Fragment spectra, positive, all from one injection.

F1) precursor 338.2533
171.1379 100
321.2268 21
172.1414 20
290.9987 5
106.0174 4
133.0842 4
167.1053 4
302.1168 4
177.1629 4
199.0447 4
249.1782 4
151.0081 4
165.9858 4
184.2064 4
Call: Composition C16H36NO6+; not identified further. This ion alone may not settle the call. Estimated probability 0.98. Observed at 4.8 min.
Assigned peaks: 321.2268: C16H33O6+; 171.1379: C10H19O2+; 167.1053: C10H15O2+

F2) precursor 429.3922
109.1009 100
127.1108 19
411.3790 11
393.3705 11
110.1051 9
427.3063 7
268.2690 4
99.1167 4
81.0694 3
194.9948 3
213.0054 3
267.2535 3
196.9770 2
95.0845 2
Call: C26H53O4+; most likely C26H52O4 as [M+H]+. No structure assigned. Class: Fatty Acyls. Estimated probability 0.95. Observed at 8.4 min.
Assigned peaks: 393.3705: C26H49O2+; 127.1108: C8H15O+; 109.1009: C8H13+

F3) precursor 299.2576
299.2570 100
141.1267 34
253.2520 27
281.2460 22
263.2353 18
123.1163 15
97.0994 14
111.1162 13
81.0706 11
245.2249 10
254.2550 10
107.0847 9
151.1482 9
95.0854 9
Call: Composition C18H35O3+; not identified further. Estimated probability 1.00. Observed at 6.6 min.
Assigned peaks: 299.2570: C18H35O3+ precursor; 281.2460: C18H33O2+; 263.2353: C18H31O+; 253.2520: C17H33O+; 245.2249: C18H29+; 151.1482: C11H19+; 141.1267: C9H17O+; 123.1163: C9H15+; 111.1162: C8H15+; 107.0847: C8H11+; 95.0854: C7H11+

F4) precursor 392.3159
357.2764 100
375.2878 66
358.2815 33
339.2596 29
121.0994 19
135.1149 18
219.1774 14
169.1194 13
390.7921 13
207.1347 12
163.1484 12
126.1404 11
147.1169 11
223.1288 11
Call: Composition C24H42NO3+; not identified further. Class: Steroids and steroid derivatives. Estimated probability 1.00. Observed at 6.4 min.
Assigned peaks: 375.2878: C24H39O3+; 357.2764: C24H37O2+; 163.1484: C12H19+; 147.1169: C11H15+

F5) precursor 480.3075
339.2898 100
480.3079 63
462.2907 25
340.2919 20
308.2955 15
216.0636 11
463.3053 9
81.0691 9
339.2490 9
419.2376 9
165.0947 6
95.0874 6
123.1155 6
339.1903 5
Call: Fragments are those of a lysophosphatidylethanolamine. Mass fits LPE 18:1, C23H46NO7P, as [M+H]+. Observed at 5.9 min.
Assigned peaks: 480.3079: C23H47NO7P+ precursor; 339.1903: C15H32O6P+; 123.1155: C9H15+; 81.0691: C6H9+

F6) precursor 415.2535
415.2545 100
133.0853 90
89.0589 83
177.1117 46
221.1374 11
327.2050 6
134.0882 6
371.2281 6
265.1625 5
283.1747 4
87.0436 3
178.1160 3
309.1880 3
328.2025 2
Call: Level 2: Nonaethylene glycol | C18H38O10 | [M+H]+ | C(COCCOCCOCCO)OCCOCCOCCOCCOCCO. Observed at 2.6 min.
Assigned peaks: 415.2545: C18H39O10+ precursor; 309.1880: C14H29O7+; 283.1747: C12H27O7+; 265.1625: C12H25O6+; 221.1374: C10H21O5+; 177.1117: C8H17O4+; 133.0853: C6H13O3+; 89.0589: C4H9O2+; 87.0436: C4H7O2+

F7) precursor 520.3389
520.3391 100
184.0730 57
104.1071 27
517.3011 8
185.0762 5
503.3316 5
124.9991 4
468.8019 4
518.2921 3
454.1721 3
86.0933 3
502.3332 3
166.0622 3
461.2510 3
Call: Level 3: LPC 18:2 | C26H50NO7P | [M+H]+. The chain is known only by its carbons and double bonds. Observed at 5.7 min.
Assigned peaks: 520.3391: C26H51NO7P+ precursor; 184.0730: C5H15NO4P+; 166.0622: C5H13NO3P+; 124.9991: C2H6O4P+; 104.1071: C5H14NO+

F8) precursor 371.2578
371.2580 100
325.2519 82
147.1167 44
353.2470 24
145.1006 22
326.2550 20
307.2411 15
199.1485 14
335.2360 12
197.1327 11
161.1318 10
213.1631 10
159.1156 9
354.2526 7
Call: Composition C24H35O3+; not identified further. Class: Steroids and steroid derivatives. Estimated probability 1.00. Observed at 5.2 min.
Assigned peaks: 371.2580: C24H35O3+ precursor; 353.2470: C24H33O2+; 335.2360: C24H31O+; 325.2519: C23H33O+; 307.2411: C23H31+; 213.1631: C16H21+; 161.1318: C12H17+; 159.1156: C12H15+; 147.1167: C11H15+; 145.1006: C11H13+

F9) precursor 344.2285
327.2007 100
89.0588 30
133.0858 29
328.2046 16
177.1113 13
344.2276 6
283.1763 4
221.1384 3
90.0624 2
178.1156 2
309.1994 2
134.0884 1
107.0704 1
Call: C14H30O8, seen as [M+NH4]+; assigned to heptaethylene glycol, OCCOCCOCCOCCOCCOCCOCCO. Class: Organooxygen compounds. Estimated probability 0.97. Observed at 2.4 min.
Assigned peaks: 344.2276: C14H34NO8+ precursor; 327.2007: C14H31O8+; 177.1113: C8H17O4+; 133.0858: C6H13O3+; 89.0588: C4H9O2+
Chance of each structure for C14H30O8 [M+NH4]+: heptaethylene glycol, OCCOCCOCCOCCOCCOCCOCCO 0.97; other 0.03

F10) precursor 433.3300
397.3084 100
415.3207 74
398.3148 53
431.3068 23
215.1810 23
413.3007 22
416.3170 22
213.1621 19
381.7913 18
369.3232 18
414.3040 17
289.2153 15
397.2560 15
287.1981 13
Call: Composition C27H45O4+; not identified further. Estimated probability 0.99. Observed at 6.0 min.
Assigned peaks: 415.3207: C27H43O3+; 398.3148: C27H42O2+•; 397.3084: C27H41O2+; 289.2153: C19H29O2+; 287.1981: C19H27O2+; 213.1621: C16H21+

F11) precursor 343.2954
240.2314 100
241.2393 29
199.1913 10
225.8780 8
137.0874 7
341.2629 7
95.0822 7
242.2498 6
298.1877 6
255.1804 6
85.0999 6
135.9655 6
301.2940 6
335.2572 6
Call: Composition C19H39N2O3+; not identified further. Class: Carboxylic acids and derivatives. Estimated probability 0.99. Observed at 4.7 min.
Assigned peaks: 240.2314: C15H30NO+; 85.0999: C6H13+

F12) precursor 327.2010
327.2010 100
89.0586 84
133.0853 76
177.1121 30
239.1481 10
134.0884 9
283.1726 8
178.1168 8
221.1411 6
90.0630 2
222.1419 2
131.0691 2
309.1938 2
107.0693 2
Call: Composition C14H31O8+; not identified further. Class: Organooxygen compounds. Estimated probability 1.00. Co-elutes with F9, which gives this ion as a fragment: possibly formed in the source. Observed at 2.4 min.
Assigned peaks: 327.2010: C14H31O8+ precursor; 283.1726: C12H27O7+; 239.1481: C10H23O6+; 177.1121: C8H17O4+; 133.0853: C6H13O3+; 89.0586: C4H9O2+

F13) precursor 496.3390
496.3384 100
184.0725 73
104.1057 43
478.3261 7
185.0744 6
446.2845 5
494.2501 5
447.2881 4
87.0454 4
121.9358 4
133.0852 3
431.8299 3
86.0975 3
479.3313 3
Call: Level 3: LPC 16:0 | C24H50NO7P | [M+H]+. Observed at 5.9 min.
Assigned peaks: 496.3384: C24H51NO7P+ precursor; 478.3261: C24H49NO6P+; 184.0725: C5H15NO4P+; 104.1057: C5H14NO+

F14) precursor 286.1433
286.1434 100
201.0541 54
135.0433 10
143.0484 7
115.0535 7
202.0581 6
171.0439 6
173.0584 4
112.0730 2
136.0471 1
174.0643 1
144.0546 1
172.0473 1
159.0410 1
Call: Level 2: Piperine | C17H19NO3 | [M+H]+ | O=C(C=CC=Cc1ccc2c(c1)OCO2)N1CCCCC1. Observed at 5.0 min.
Assigned peaks: 286.1434: C17H20NO3+ precursor; 201.0541: C12H9O3+; 173.0584: C11H9O2+; 171.0439: C11H7O2+; 143.0484: C10H7O+; 135.0433: C8H7O2+; 115.0535: C9H7+

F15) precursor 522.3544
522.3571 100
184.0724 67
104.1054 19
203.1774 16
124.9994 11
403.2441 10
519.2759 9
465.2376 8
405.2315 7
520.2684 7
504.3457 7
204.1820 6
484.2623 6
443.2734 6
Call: lysophosphatidylcholine; LPC 18:1; C26H52NO7P; [M+H]+. Observed at 6.0 min.
Assigned peaks: 522.3571: C26H53NO7P+ precursor; 184.0724: C5H15NO4P+; 124.9994: C2H6O4P+

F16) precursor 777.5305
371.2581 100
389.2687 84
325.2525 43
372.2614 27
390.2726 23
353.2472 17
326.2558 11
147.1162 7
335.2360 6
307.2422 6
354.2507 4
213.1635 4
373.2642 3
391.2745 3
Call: Composition C48H73O8+; not identified further. Class: Steroids and steroid derivatives. Estimated probability 1.00. Observed at 5.2 min.
Assigned peaks: 389.2687: C24H37O4+; 371.2581: C24H35O3+; 353.2472: C24H33O2+; 335.2360: C24H31O+; 325.2525: C23H33O+; 147.1162: C11H15+

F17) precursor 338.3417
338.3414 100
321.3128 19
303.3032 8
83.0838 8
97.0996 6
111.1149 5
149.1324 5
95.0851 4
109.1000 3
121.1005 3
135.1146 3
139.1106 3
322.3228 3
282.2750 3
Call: C22H44NO+; most likely C22H43NO as [M+H]+. No structure assigned. Class: Fatty Acyls. Estimated probability 0.96. Observed at 8.4 min.
Assigned peaks: 338.3414: C22H44NO+ precursor; 321.3128: C22H41O+; 303.3032: C22H39+; 149.1324: C11H17+; 139.1106: C9H15O+; 121.1005: C9H13+; 109.1000: C8H13+; 95.0851: C7H11+

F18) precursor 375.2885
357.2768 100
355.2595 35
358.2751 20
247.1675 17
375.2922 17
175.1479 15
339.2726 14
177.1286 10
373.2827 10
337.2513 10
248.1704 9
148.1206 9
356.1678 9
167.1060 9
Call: Composition C24H39O3+; not identified further. Class: Steroids and steroid derivatives. Estimated probability 1.00. Observed at 5.4 min.
Assigned peaks: 375.2922: C24H39O3+ precursor; 357.2768: C24H37O2+; 247.1675: C16H23O2+; 175.1479: C13H19+; 167.1060: C10H15O2+

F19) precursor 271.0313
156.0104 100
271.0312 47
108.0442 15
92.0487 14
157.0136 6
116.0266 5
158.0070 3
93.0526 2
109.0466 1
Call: [M+H]+ of sulfamethizole (C9H10N4O2S2); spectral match. Cc1nnc(NS(=O)(=O)c2ccc(N)cc2)s1. Observed at 2.5 min.
Assigned peaks: 271.0312: C9H11N4O2S2+ precursor; 156.0104: C6H6NO2S+; 116.0266: C3H6N3S+; 108.0442: C6H6NO+; 92.0487: C6H6N+

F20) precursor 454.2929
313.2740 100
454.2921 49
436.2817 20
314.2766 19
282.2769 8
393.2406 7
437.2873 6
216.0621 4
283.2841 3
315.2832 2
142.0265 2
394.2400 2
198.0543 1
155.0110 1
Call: LPE 16:0, C21H44NO7P, [M+H]+; lysophosphatidylethanolamine by its class-specific fragments. Observed at 5.8 min.
Assigned peaks: 454.2921: C21H45NO7P+ precursor; 436.2817: C21H43NO6P+; 282.2769: C18H36NO+; 216.0621: C5H15NO6P+

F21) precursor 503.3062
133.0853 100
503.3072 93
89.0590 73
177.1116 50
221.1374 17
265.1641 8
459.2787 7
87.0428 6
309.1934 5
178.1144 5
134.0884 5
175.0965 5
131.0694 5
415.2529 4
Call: Level 2: undecaethylene glycol | C22H46O12 | [M+H]+ | OCCOCCOCCOCCOCCOCCOCCOCCOCCOCCOCCO. Observed at 2.8 min.
Assigned peaks: 503.3072: C22H47O12+ precursor; 265.1641: C12H25O6+; 221.1374: C10H21O5+; 177.1116: C8H17O4+; 175.0965: C8H15O4+; 133.0853: C6H13O3+; 131.0694: C6H11O3+; 89.0590: C4H9O2+; 87.0428: C4H7O2+

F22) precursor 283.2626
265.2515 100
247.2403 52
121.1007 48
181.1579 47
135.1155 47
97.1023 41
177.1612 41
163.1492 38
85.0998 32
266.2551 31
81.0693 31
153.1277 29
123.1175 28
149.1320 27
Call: Composition C18H35O2+; not identified further. Class: Fatty Acyls. Estimated probability 1.00. Observed at 6.4 min.
Assigned peaks: 265.2515: C18H33O+; 247.2403: C18H31+; 181.1579: C12H21O+; 149.1320: C11H17+; 135.1155: C10H15+; 121.1007: C9H13+; 81.0693: C6H9+

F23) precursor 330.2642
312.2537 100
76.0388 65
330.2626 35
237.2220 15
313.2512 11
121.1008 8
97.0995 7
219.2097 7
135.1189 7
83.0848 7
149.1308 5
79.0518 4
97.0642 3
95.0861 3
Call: [M+H]+, C18H35NO4, CCCCCCCCCCCCCC(O)CC(=O)NCC(=O)O, 3-hydroxyhexadecanoyl glycine [level 2] Branching and double-bond position are not determined by this spectrum. Observed at 6.1 min.
Assigned peaks: 330.2626: C18H36NO4+ precursor; 219.2097: C16H27+; 121.1008: C9H13+; 97.0642: C6H9O+; 95.0861: C7H11+; 83.0848: C6H11+; 76.0388: C2H6NO2+

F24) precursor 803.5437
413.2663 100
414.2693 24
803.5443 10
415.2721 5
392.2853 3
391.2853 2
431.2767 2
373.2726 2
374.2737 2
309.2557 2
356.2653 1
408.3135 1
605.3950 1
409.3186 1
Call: Composition C48H76NaO8+; not identified further. Estimated probability 1.00. Observed at 5.1 min.

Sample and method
Sample origin: Homo sapiens
MS platform: maXis impact HD
Run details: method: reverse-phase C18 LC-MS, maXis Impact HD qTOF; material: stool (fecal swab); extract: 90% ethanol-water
Project: American Gut Phase 1 - Metabolomics
